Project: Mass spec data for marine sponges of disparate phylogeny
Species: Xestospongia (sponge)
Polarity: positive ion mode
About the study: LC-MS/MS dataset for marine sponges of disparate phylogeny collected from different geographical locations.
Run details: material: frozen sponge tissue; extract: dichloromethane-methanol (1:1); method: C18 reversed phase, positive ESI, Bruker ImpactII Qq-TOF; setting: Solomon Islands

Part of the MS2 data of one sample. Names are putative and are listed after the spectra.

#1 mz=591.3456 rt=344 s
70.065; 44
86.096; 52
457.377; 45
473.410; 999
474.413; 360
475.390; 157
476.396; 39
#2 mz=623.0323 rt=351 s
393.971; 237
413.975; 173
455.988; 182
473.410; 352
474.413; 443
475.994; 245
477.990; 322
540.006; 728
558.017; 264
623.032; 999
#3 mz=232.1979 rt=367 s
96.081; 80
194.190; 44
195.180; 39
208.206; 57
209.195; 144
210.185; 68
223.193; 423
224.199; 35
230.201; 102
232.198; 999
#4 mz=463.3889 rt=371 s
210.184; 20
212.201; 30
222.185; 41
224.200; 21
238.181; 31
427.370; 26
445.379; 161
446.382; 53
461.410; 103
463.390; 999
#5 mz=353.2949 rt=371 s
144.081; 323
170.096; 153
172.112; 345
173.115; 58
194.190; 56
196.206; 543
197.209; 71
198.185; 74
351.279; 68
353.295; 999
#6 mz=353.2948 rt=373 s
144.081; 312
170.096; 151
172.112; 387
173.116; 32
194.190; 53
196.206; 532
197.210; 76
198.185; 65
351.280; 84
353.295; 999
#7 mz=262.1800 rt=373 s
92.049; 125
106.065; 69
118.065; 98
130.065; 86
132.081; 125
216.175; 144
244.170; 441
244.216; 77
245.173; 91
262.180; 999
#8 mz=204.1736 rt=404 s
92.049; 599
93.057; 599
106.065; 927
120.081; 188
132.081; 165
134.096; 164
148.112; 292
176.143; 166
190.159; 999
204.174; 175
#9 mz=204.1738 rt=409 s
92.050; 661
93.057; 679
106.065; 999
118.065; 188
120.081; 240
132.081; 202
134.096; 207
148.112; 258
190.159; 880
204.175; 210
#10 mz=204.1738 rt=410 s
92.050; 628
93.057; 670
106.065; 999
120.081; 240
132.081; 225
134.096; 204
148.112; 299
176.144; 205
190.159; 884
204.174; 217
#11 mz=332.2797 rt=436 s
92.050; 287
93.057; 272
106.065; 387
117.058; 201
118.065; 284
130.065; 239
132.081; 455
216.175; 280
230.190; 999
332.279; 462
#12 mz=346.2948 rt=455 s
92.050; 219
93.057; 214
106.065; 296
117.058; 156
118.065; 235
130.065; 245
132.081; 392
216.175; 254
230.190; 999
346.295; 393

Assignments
1 (591.3456): No confident match or formula.
2 (623.0323): Unassigned.
3 (232.1979): Unknown.
4 (463.3889): Ion C28H51N2O3+, likely [M+H]+ of C28H50N2O3; structure open. Likely class: Piperidines.
Ranked candidates for C28H50N2O3 [M+H]+: xestospongin B, OC12CCCCCCC3CCN4CCCC(CCCCCCC5CCN(CCC1)C2O5)C4O3 30%; hydroxyxestospongin A, OC1CC2CCCCCCC3CCN4CCCC(CCCCCCC5CCN(C1)C2O5)C4O3 4%; not listed 66%
5 (353.2949): The ion is C24H37N2+.
6 (353.2948): Peaks explained: 196.206 C13H26N+, 194.190 C13H24N+, 170.096 C12H12N+. The ion is C24H37N2+.
7 (262.1800): Peaks explained: 244.170 C16H22NO+, 118.065 C8H8N+, 92.049 C6H6N+. Ion C16H24NO2+, likely [M+H]+ of C16H23NO2; structure open.
8 (204.1736): Assigned ions: 106.065 C7H8N+, 92.049 C6H6N+. The ion is C14H22N+. Likely class: Pyridines and derivatives. Possibly formed in the source.
9 (204.1738): The ion is C14H22N+.
10 (204.1738): Main product ions: 106.065 C7H8N+, 92.050 C6H6N+. The ion is C14H22N+. Likely class: Pyridines and derivatives.
11 (332.2797): Formula only (level 4): C18H37NO4, [M+H]+.
12 (346.2948): Level 4: C19H40NO4+.
